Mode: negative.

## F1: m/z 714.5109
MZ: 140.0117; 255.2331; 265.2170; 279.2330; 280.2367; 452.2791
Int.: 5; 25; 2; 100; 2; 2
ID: Fragments are those of a phosphatidylethanolamine. Mass fits PE 16:0_18:2, C39H74NO8P, as [M-H]-. Retention time: 11.8 min. CE 30.
Assigned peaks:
m/z 140.0117 C2H7NO4P-
m/z 255.2331 C16H31O2-
m/z 279.2330 C18H31O2-

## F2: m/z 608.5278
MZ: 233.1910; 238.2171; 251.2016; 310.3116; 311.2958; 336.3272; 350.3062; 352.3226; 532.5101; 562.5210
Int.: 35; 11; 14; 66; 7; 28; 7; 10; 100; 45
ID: Composition C37H70NO5-; not identified further. Confidence 1.00. Retention time: 11.8 min. CE 30.
Assigned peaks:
m/z 233.1910 C16H25O-
m/z 238.2171 C15H28NO-
m/z 251.2016 C16H27O2-
m/z 310.3116 C20H40NO-
m/z 311.2958 C20H39O2-
m/z 336.3272 C22H42NO-
m/z 350.3062 C22H40NO2-
m/z 352.3226 C22H42NO2-
m/z 532.5101 C35H66NO2- (C2H4O3 lost)
m/z 562.5210 C36H68NO3- (CH2O2 lost)

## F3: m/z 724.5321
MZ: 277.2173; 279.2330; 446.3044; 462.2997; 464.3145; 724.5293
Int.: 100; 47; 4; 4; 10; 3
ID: Lipid PE O-36:4 (C41H76NO7P, [M-H]-); chains and positions are not fixed. Confidence 0.93. Retention time: 11.8 min. CE 30.
Assigned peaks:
m/z 277.2173 C18H29O2-
m/z 279.2330 C18H31O2-
m/z 446.3044 C23H45NO5P-
m/z 464.3145 C23H47NO6P-
m/z 724.5293 precursor

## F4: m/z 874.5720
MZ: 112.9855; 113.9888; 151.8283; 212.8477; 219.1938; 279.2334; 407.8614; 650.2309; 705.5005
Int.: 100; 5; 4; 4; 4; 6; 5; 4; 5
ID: Not annotated. Retention time: 11.8 min. CE 30.

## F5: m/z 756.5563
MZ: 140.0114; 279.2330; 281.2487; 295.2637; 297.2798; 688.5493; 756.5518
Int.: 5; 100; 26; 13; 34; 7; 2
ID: Lipid: PE 37:2 (C42H80NO8P, [M-H]-). Retention time: 11.8 min. CE 30.
Assigned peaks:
m/z 140.0114 C2H7NO4P-
m/z 279.2330 C18H31O2-
m/z 281.2487 C18H33O2-
m/z 295.2637 C19H35O2-
m/z 297.2798 C19H37O2-
m/z 756.5518 precursor

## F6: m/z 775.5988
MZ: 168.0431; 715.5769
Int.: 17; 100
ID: Lipid SM 36:1;O2 (C41H83N2O6P, [M+HCOO]-); chains and positions are not fixed. Confidence 0.96. Retention time: 11.8 min. CE 30.
Assigned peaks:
m/z 168.0431 C4H11NO4P-
m/z 715.5769 C40H80N2O6P- (C2H4O2 lost)

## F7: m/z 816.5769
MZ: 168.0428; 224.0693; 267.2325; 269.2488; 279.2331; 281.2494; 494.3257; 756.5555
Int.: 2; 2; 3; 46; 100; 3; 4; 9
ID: Head-group and chain ions give phosphatidylcholine: PC 17:0_18:2, C43H82NO8P, [M+HCOO]-. Chain lengths come from the fragments; sn-positions and double-bond positions are open. Retention time: 11.8 min. CE 30.
Assigned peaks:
m/z 269.2488 C17H33O2-
m/z 279.2331 C18H31O2-
m/z 494.3257 C24H49NO7P-
m/z 756.5555 C42H79NO8P- (C2H4O2 lost)

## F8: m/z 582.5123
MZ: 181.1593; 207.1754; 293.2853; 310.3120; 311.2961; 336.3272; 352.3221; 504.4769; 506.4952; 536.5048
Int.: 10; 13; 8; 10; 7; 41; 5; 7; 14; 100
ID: Composition C35H68NO5-; not identified further. Class: Sphingolipids. Confidence 0.99. Retention time: 11.8 min. CE 30.
Assigned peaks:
m/z 181.1593 C12H21O-
m/z 207.1754 C14H23O-
m/z 293.2853 C20H37O-
m/z 310.3120 C20H40NO-
m/z 311.2961 C20H39O2-
m/z 336.3272 C22H42NO-
m/z 352.3221 C22H42NO2-
m/z 504.4769 C33H62NO2- (C2H6O3 lost)
m/z 506.4952 C33H64NO2- (C2H4O3 lost)
m/z 536.5048 C34H66NO3- (CH2O2 lost)

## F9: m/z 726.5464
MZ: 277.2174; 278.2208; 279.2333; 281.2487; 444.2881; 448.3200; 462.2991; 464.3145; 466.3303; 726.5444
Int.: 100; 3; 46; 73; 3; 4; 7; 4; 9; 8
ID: C41H77NO7P-; most likely C41H78NO7P as [M-H]-. No structure assigned. Class: Glycerophospholipids. Confidence 0.97. Retention time: 11.8 min. CE 30.
Assigned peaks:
m/z 277.2174 C18H29O2-
m/z 279.2333 C18H31O2-
m/z 281.2487 C18H33O2-
m/z 462.2991 C23H45NO6P-
m/z 466.3303 C23H49NO6P-
m/z 726.5444 precursor

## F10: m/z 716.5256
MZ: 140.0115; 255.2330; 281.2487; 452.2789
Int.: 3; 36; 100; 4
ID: Head-group and chain ions give phosphatidylethanolamine: PE 16:0_18:1, C39H76NO8P, [M-H]-. Retention time: 11.9 min. CE 30.
Assigned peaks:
m/z 255.2330 C16H31O2-
m/z 281.2487 C18H33O2-

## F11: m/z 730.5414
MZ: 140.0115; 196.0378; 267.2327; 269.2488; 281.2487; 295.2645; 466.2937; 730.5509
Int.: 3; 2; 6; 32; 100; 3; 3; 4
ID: Level 3: PE 17:0_18:1 | C40H78NO8P | [M-H]-. Retention time: 11.9 min. CE 30.
Assigned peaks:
m/z 267.2327 C17H31O2-
m/z 269.2488 C17H33O2-
m/z 281.2487 C18H33O2-

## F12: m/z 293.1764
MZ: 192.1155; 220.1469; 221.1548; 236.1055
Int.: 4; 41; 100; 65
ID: C17H25O4-; most likely C17H26O4 as [M-H]-. No structure assigned. Confidence 0.98. Retention time: 11.9 min. CE 30.
Assigned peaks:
m/z 220.1469 C14H20O2-•
m/z 221.1548 C14H21O2- (C3H4O2 lost)
m/z 236.1055 C13H16O4-•
Structure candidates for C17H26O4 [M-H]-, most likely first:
CC(C)(C)C1=CC(O)(CCC(=O)O)C=C(C(C)(C)C)C1=O, p=0.36
CCOC(=O)C1=CC(O)(C(C)(C)C)C(=O)C(C(C)(C)C)=C1, p=0.04
(3,5-ditert-butyl-4-hydroxyphenyl) 3-hydroxypropanoate, CC(C)(C)c1cc(OC(=O)CCO)cc(C(C)(C)C)c1O, p=0.04
not listed, p=0.56

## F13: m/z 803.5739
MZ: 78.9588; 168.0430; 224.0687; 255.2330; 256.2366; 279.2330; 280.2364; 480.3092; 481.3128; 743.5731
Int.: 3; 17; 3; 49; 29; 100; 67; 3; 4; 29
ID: Not annotated. Retention time: 11.9 min. CE 30.

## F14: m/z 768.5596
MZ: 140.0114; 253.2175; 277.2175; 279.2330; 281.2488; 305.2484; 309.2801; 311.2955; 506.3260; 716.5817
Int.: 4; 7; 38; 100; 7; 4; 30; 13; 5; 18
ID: phosphatidylethanolamine; PE 38:3; C43H80NO8P; [M-H]-. Retention time: 11.9 min. CE 30.
Assigned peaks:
m/z 140.0114 C2H7NO4P-
m/z 253.2175 C16H29O2-
m/z 277.2175 C18H29O2-
m/z 279.2330 C18H31O2-
m/z 281.2488 C18H33O2-
m/z 309.2801 C20H37O2-
m/z 311.2955 C20H39O2-
m/z 506.3260 C25H49NO7P-

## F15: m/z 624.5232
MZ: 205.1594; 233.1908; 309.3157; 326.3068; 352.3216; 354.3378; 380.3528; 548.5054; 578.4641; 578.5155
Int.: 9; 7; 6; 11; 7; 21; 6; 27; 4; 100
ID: Composition C37H70NO6-; not identified further. Class: Fatty Acyls. Confidence 0.94. Retention time: 11.9 min. CE 30.
Assigned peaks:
m/z 205.1594 C14H21O-
m/z 233.1908 C16H25O-
m/z 309.3157 C21H41O-
m/z 326.3068 C20H40NO2-
m/z 352.3216 C22H42NO2-
m/z 354.3378 C22H44NO2-
m/z 380.3528 C24H46NO2-
m/z 548.5054 C35H66NO3- (C2H4O3 lost)
m/z 578.5155 C36H68NO4- (CH2O2 lost)

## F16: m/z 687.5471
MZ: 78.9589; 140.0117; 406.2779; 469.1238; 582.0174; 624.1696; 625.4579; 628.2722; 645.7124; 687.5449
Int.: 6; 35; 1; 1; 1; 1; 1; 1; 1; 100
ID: C38H76N2O6P-; most likely C38H77N2O6P as [M-H]-. No structure assigned. Class: Organic phosphoric acids and derivatives. Confidence 0.92. Retention time: 11.9 min. CE 30.
Assigned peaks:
m/z 78.9589 O3P-
m/z 140.0117 C2H7NO4P-
m/z 687.5449 precursor

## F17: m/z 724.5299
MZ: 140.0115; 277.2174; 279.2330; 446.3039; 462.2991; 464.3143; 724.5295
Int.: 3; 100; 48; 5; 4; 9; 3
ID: Lipid PE O-36:4 (C41H76NO7P, [M-H]-); chains and positions are not fixed. Confidence 0.93. Retention time: 11.9 min. CE 30.
Assigned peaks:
m/z 277.2174 C18H29O2-
m/z 279.2330 C18H31O2-
m/z 446.3039 C23H45NO5P-
m/z 462.2991 C23H45NO6P-
m/z 464.3143 C23H47NO6P-
m/z 724.5295 precursor

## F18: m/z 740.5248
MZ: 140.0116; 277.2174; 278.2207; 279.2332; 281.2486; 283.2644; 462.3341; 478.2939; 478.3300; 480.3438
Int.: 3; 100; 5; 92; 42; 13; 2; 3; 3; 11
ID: phosphatidylethanolamine; PE 18:1_18:2; C41H76NO8P; [M-H]-. Chain lengths come from the fragments; sn-positions and double-bond positions are open. Retention time: 11.9 min. CE 30.
Assigned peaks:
m/z 277.2174 C18H29O2-
m/z 279.2332 C18H31O2-
m/z 281.2486 C18H33O2-
m/z 283.2644 C18H35O2-
m/z 480.3438 C24H51NO6P-

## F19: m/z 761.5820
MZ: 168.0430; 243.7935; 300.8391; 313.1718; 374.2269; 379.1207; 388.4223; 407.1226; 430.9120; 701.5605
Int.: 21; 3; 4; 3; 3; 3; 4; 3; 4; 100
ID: SM 35:1;O2, C40H81N2O6P, [M+HCOO]-; sphingomyelin by its class-specific fragments. Retention time: 11.9 min. CE 30.
Assigned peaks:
m/z 168.0430 C4H11NO4P-
m/z 701.5605 C39H78N2O6P- (C2H4O2 lost)

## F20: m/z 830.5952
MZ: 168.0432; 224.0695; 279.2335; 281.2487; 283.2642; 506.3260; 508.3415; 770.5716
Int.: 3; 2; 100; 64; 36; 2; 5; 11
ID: [M+HCOO]- of PC 36:2, C44H84NO8P (rule-based lipid annotation). Retention time: 11.9 min. CE 30.
Assigned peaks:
m/z 279.2335 C18H31O2-
m/z 281.2487 C18H33O2-
m/z 283.2642 C18H35O2-
m/z 508.3415 C25H51NO7P-
m/z 770.5716 C43H81NO8P- (C2H4O2 lost)

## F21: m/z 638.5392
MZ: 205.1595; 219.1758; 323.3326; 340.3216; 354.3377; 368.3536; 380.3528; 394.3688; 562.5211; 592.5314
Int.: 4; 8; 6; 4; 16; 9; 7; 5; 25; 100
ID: Composition C38H72NO6-; not identified further. Class: Fatty Acyls. Confidence 0.90. Retention time: 12.0 min. CE 30.
Assigned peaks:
m/z 205.1595 C14H21O-
m/z 219.1758 C15H23O-
m/z 323.3326 C22H43O-
m/z 340.3216 C21H42NO2-
m/z 354.3377 C22H44NO2-
m/z 368.3536 C23H46NO2-
m/z 380.3528 C24H46NO2-
m/z 394.3688 C25H48NO2-
m/z 562.5211 C36H68NO3- (C2H4O3 lost)
m/z 592.5314 C37H70NO4- (CH2O2 lost)

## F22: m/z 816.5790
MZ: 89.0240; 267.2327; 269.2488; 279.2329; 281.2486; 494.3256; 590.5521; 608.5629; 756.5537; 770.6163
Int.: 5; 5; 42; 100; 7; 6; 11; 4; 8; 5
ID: phosphatidylcholine; PC 17:0_18:2; C43H82NO8P; [M+HCOO]-. Retention time: 12.0 min. CE 30.
Assigned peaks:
m/z 89.0240 C3H5O3-
m/z 267.2327 C17H31O2-
m/z 269.2488 C17H33O2-
m/z 279.2329 C18H31O2-
m/z 281.2486 C18H33O2-
m/z 494.3256 C24H49NO7P-
m/z 590.5521 C38H72NO3-
m/z 608.5629 C38H74NO4-
m/z 756.5537 C42H79NO8P- (C2H4O2 lost)

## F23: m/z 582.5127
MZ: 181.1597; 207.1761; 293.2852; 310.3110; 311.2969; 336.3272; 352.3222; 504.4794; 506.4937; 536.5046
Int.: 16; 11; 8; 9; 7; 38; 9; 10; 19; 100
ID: Composition C35H68NO5-; not identified further. Class: Sphingolipids. Confidence 0.99. Retention time: 12.0 min. CE 30.
Assigned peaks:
m/z 181.1597 C12H21O-
m/z 207.1761 C14H23O-
m/z 293.2852 C20H37O-
m/z 310.3110 C20H40NO-
m/z 311.2969 C20H39O2-
m/z 336.3272 C22H42NO-
m/z 352.3222 C22H42NO2-
m/z 504.4794 C33H62NO2- (C2H6O3 lost)
m/z 506.4937 C33H64NO2- (C2H4O3 lost)
m/z 536.5046 C34H66NO3- (CH2O2 lost)

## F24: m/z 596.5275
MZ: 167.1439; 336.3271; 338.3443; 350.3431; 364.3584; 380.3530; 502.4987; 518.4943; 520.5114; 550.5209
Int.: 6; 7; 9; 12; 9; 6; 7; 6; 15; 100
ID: Composition C36H70NO5-; not identified further. Class: Sphingolipids. Confidence 0.98. Retention time: 12.0 min. CE 30.
Assigned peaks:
m/z 167.1439 C11H19O-
m/z 336.3271 C22H42NO-
m/z 338.3443 C22H44NO-
m/z 350.3431 C23H44NO-
m/z 364.3584 C24H46NO-
m/z 380.3530 C24H46NO2-
m/z 502.4987 C34H64NO- (C2H6O4 lost)
m/z 518.4943 C34H64NO2- (C2H6O3 lost)
m/z 520.5114 C34H66NO2- (C2H4O3 lost)
m/z 550.5209 C35H68NO3- (CH2O2 lost)

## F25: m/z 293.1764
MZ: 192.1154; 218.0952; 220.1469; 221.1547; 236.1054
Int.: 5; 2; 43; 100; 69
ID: C17H25O4-; most likely C17H26O4 as [M-H]-. No structure assigned. Confidence 0.98. Retention time: 12.0 min. CE 30.
Assigned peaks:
m/z 220.1469 C14H20O2-•
m/z 221.1547 C14H21O2- (C3H4O2 lost)
m/z 236.1054 C13H16O4-•
Structure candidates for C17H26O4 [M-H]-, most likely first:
CC(C)(C)C1=CC(O)(CCC(=O)O)C=C(C(C)(C)C)C1=O, p=0.36
CCOC(=O)C1=CC(O)(C(C)(C)C)C(=O)C(C(C)(C)C)=C1, p=0.04
(3,5-ditert-butyl-4-hydroxyphenyl) 3-hydroxypropanoate, CC(C)(C)c1cc(OC(=O)CCO)cc(C(C)(C)C)c1O, p=0.04
not listed, p=0.56

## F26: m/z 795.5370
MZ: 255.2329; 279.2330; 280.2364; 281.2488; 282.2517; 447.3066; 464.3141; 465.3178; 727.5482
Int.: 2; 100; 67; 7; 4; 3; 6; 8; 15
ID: Not annotated. Retention time: 12.0 min. CE 30.

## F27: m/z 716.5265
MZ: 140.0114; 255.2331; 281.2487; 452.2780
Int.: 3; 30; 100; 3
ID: Level 3: PE 16:0_18:1 | C39H76NO8P | [M-H]-. Retention time: 12.0 min. CE 30.
Assigned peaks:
m/z 255.2331 C16H31O2-
m/z 281.2487 C18H33O2-

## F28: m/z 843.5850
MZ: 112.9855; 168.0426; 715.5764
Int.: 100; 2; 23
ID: Composition C43H85N2NaO10P-; not identified further. This ion alone may not settle the call. Confidence 0.98. Retention time: 12.0 min. CE 30.
Assigned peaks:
m/z 112.9855 C2H2NaO4-

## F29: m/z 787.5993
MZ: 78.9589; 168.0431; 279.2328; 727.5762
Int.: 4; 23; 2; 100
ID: sphingomyelin; SM 37:2;O2; C42H83N2O6P; [M+HCOO]-. Retention time: 12.0 min. CE 30.
Assigned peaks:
m/z 78.9589 O3P-
m/z 168.0431 C4H11NO4P-
m/z 727.5762 C41H80N2O6P- (C2H4O2 lost)

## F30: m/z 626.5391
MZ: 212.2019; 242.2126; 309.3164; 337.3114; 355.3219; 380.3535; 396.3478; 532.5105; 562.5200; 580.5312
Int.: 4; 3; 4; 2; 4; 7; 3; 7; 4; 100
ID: Composition C37H72NO6-; not identified further. Class: Organooxygen compounds. Confidence 0.99. Retention time: 12.0 min. CE 30.
Assigned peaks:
m/z 309.3164 C21H41O-
m/z 380.3535 C24H46NO2-
m/z 532.5105 C35H66NO2- (C2H6O4 lost)
m/z 562.5200 C36H68NO3- (CH2O2 + H2O lost)
m/z 580.5312 C36H70NO4- (CH2O2 lost)

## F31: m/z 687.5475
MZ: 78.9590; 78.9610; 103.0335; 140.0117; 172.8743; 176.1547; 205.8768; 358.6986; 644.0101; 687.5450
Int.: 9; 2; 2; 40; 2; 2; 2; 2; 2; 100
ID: C38H76N2O6P-; most likely C38H77N2O6P as [M-H]-. No structure assigned. Class: Organic phosphoric acids and derivatives. Confidence 1.00. Retention time: 12.0 min. CE 30.
Assigned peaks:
m/z 78.9590 O3P-
m/z 140.0117 C2H7NO4P-
m/z 687.5450 precursor

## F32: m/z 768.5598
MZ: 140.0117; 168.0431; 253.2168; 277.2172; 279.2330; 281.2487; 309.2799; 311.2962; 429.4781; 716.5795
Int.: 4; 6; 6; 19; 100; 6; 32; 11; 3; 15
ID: PE 38:3, C43H80NO8P, [M-H]-; phosphatidylethanolamine by its class-specific fragments. Retention time: 12.0 min. CE 30.
Assigned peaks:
m/z 140.0117 C2H7NO4P-
m/z 168.0431 C4H11NO4P-
m/z 253.2168 C16H29O2-
m/z 277.2172 C18H29O2-
m/z 279.2330 C18H31O2-
m/z 281.2487 C18H33O2-
m/z 309.2799 C20H37O2-
m/z 311.2962 C20H39O2-

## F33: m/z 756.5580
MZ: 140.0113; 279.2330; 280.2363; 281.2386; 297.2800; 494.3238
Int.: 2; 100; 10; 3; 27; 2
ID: Lipid: PE 18:2_19:0 (C42H80NO8P, [M-H]-). Retention time: 12.0 min. CE 30.
Assigned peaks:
m/z 279.2330 C18H31O2-
m/z 297.2800 C19H37O2-

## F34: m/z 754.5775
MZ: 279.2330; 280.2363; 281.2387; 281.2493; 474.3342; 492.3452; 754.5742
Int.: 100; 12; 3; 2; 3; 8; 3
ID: Lipid PE O-38:3 (C43H82NO7P, [M-H]-); chains and positions are not fixed. Confidence 0.91. Retention time: 12.0 min. CE 30.
Assigned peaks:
m/z 279.2330 C18H31O2-
m/z 492.3452 C25H51NO6P-
m/z 754.5742 precursor

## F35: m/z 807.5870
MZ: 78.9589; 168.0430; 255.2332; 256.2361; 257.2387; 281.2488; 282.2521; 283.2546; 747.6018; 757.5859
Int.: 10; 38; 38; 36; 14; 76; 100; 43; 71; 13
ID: No annotation. Retention time: 12.0 min. CE 30.

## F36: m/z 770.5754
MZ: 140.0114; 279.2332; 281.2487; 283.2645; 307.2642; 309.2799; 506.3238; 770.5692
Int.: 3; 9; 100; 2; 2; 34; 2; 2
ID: Lipid: PE 18:1_20:1 (C43H82NO8P, [M-H]-). Retention time: 12.1 min. CE 30.
Assigned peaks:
m/z 279.2332 C18H31O2-
m/z 281.2487 C18H33O2-
m/z 309.2799 C20H37O2-
m/z 770.5692 precursor

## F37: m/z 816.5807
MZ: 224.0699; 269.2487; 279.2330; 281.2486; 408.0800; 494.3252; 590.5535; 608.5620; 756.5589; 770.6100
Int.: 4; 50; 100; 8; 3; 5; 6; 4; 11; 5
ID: phosphatidylcholine; PC 17:0_18:2; C43H82NO8P; [M+HCOO]-. Retention time: 12.1 min. CE 30.
Assigned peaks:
m/z 224.0699 C7H15NO5P-
m/z 269.2487 C17H33O2-
m/z 279.2330 C18H31O2-
m/z 281.2486 C18H33O2-
m/z 494.3252 C24H49NO7P-
m/z 590.5535 C38H72NO3-
m/z 756.5589 C42H79NO8P- (C2H4O2 lost)

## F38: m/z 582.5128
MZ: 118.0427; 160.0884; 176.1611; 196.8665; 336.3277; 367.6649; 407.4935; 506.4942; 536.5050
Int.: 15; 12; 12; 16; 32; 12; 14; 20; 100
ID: Composition C35H68NO5-; not identified further. Class: Sphingolipids. Confidence 0.99. Retention time: 12.1 min. CE 30.
Assigned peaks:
m/z 118.0427 C8H6O-•
m/z 160.0884 C11H12O-•
m/z 336.3277 C22H42NO-
m/z 506.4942 C33H64NO2- (C2H4O3 lost)
m/z 536.5050 C34H66NO3- (CH2O2 lost)

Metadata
Organism: Helicoverpa armigera
Acquired on: Thermo Fusion Tribrid Orbitrap
Study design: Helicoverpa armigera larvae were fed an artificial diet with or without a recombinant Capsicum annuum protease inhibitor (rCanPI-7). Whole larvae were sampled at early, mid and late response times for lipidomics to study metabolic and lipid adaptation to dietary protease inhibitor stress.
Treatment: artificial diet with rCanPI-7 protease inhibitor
Material: whole larvae
Time: late response (48 h)
Medium: artificial diet
Method: negative mode
Project: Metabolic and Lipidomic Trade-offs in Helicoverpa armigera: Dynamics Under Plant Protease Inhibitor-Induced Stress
